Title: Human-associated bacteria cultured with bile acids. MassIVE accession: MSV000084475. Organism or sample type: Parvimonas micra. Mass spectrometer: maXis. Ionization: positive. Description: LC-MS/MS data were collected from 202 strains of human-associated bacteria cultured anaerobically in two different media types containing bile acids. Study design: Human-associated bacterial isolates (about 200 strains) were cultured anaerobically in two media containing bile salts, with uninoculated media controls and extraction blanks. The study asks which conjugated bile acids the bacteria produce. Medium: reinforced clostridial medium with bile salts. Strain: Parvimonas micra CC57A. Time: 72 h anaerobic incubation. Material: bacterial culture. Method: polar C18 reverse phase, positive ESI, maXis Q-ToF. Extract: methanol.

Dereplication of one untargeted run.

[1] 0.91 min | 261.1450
strong (>30%): 86.096 [C5H12N+]
medium (5-30%): 84.045 [C4H6NO+] 84.081 [C5H10N+] 129.102 [C6H13N2O+] 130.050 [C5H8NO3+] 148.061 [C5H10NO4+] 195.112
weak (<5%): 87.100 102.054 110.072
Interpretation: C11H20N2O5, [M+H]+: Leu-Glu or an isomer (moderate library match). CC(C)CC(N)C(=O)NC(CCC(=O)O)C(=O)O

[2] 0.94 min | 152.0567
strong (>30%): 110.034 [C4H4N3O+ loss of CH2N2] 127.087 135.030 [C5H3N4O+ loss of NH3]
medium (5-30%): 82.039 [C3H4N3+ loss of C2H2N2O] 82.065 98.061 99.092 107.035 [C4H3N4+ loss of CH3NO] 136.032 152.057 [C5H6N5O+ precursor]
Interpretation: Composition C5H6N5O+; not identified further.

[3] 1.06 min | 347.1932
strong (>30%): 86.097 [C5H12N+] 130.049 [C5H8NO3+] 217.083 [C11H11N3O2+•]
medium (5-30%): 84.080 [C5H10N+] 129.102 [C6H13N2O+] 171.149 [C9H19N2O+] 175.072 [C6H11N2O4+] 200.057 [C11H8N2O2+•] 216.097 [C8H14N3O4+] 234.105
Interpretation: C14H27N4O6+; most likely C14H26N4O6 as [M+H]+. No structure assigned. Class: Polypeptides.
Candidates for C14H26N4O6 [M+H]+, with the chance of each: Ile-Asn-Thr, CCC(C)C(N)C(=O)NC(CC(N)=O)C(=O)NC(C(=O)O)C(C)O (11%); Leu-Asn-Thr, CC(C)CC(N)C(=O)NC(CC(N)=O)C(=O)NC(C(=O)O)C(C)O (9%); other (80%)

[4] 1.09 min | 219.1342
strong (>30%): 86.097 [C5H12N+]
medium (5-30%): 84.042 110.073 112.087 120.083 128.107 [C7H14NO+ loss of C2H5NO3] 132.100 162.056 173.128 [C8H17N2O2+ loss of CH2O2] 174.133
Interpretation: C9H19N2O4+; most likely C9H18N2O4 as [M+H]+. No structure assigned. Class: Carboxylic acids and derivatives.

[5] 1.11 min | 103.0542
strong (>30%): 77.038 [C6H5+ loss of C2H2] 103.053 [C8H7+ precursor]
medium (5-30%): 78.042 95.049
weak (<5%): 76.030 81.033 96.052
Interpretation: Composition C8H7+; not identified further.

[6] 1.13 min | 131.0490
strong (>30%): 77.039 [C6H5+ loss of C3H2O] 103.054 [C8H7+ loss of CO]
medium (5-30%): 95.049 102.045 104.058 105.045
weak (<5%): 78.043
Interpretation: Composition C9H7O+; not identified further.

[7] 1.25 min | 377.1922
strong (>30%): 216.124 [C10H18NO4+] 293.150 [C15H21N2O4+ loss of CH8O4] 341.173 [C16H25N2O6+ loss of 2 H2O]
medium (5-30%): 116.072 150.091 [C9H12NO+] 198.113 [C10H16NO3+] 215.139 [C10H19N2O3+] 217.126 295.168 359.182 [C16H27N2O7+ loss of H2O]
Interpretation: C16H29N2O8+; most likely C16H28N2O8 as [M+H]+. No structure assigned.
Candidates for C16H28N2O8 [M+H]+, with the chance of each: CC(C)C(NCC(=O)C(O)C(O)C(O)CO)C(=O)N1CCCC1C(=O)O (in silico) (14%); other (86%)

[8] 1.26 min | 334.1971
strong (>30%): 86.097 [C5H12N+] 101.071 [C4H9N2O+] 187.144 [C9H19N2O2+]
medium (5-30%): 84.080 [C5H10N+] 130.049 [C5H8NO3+] 142.123 [C8H16NO+] 157.132 169.098 [C8H13N2O2+] 188.149 215.138 [C10H19N2O3+]
Interpretation: C14H28N3O6+; most likely C14H27N3O6 as [M+H]+. No structure assigned.
Candidates for C14H27N3O6 [M+H]+, with the chance of each: Leu-Thr-Thr, CC(C)CC(N)C(=O)NC(C(=O)NC(C(=O)O)C(C)O)C(C)O (15%); Ile-Thr-Thr, CCC(C)C(N)C(=O)NC(C(=O)NC(C(=O)O)C(C)O)C(C)O (9%); other (76%)

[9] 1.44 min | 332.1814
strong (>30%): 86.097 [C5H12N+] 201.086 [C8H13N2O4+]
medium (5-30%): 84.044 [C4H6NO+] 87.097 90.055 [C3H8NO2+] 102.055 [C4H8NO2+] 122.059 136.076 [C8H10NO+] 215.138 [C10H19N2O3+] 231.122 [C11H19O5+]
Interpretation: C14H26N3O6+; most likely C14H25N3O6 as [M+H]+. No structure assigned.

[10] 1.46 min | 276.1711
strong (>30%): 84.081 [C5H10N+] 91.055 [C7H7+] 120.081 [C8H10N+] 175.085 259.143 [C15H19N2O2+ loss of NH3]
medium (5-30%): 86.097 [C5H12N+] 129.103 186.128 [C13H16N+ loss of C2H6N2O2] 231.147 276.172 [C15H22N3O2+ precursor]
Interpretation: Composition C15H22N3O2+; not identified further. Class: Carboxylic acids and derivatives.
Candidates for C15H21N3O2 [M+H]+, with the chance of each: 3-(4-aminobutyl)-6-benzylpiperazine-2,5-dione, NCCCCC1NC(=O)C(Cc2ccccc2)NC1=O (41%); other (59%)

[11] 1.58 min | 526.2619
strong (>30%): 110.071 [C5H8N3+] 227.115 [C9H15N4O3+]
medium (5-30%): 86.096 [C5H12N+] 111.074 187.071 [C7H11N2O4+] 209.107 [C14H13N2+] 228.117 409.219 [C18H29N6O5+] 508.253 [C22H34N7O7+ loss of H2O] 526.264 [C22H36N7O8+ precursor]
Interpretation: C22H36N7O8+; most likely C22H35N7O8 as [M+H]+. No structure assigned.
Candidates for C22H35N7O8 [M+H]+, with the chance of each: CCC(C)C(NC(=O)CNC(=O)C(N)CCC(=O)O)C(=O)NC(Cc1cnc[nH]1)C(=O)NC(C)C(=O)O (in silico) (14%); CC(C)CC(NC(=O)CNC(=O)C(N)CCC(=O)O)C(=O)NC(Cc1cnc[nH]1)C(=O)NC(C)C(=O)O (8%); other (78%)

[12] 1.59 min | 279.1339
strong (>30%): 136.076 [C8H10NO+]
medium (5-30%): 86.096 [C5H12N+] 91.054 [C7H7+] 112.021 116.072 [C5H10NO2+] 119.050 [C8H7O+] 120.080 [C8H10N+] 129.101 [C6H13N2O+] 147.043 [C9H7O2+] 158.026
Interpretation: C14H19N2O4+; most likely C14H18N2O4 as [M+H]+. No structure assigned.
Candidates for C14H18N2O4 [M+H]+, with the chance of each: tyrosyl-proline, NC(Cc1ccc(O)cc1)C(=O)N1CCCC1C(=O)O (10%); C=CCC(NC(=O)C(N)Cc1ccc(O)cc1)C(=O)O (3%); other (87%)
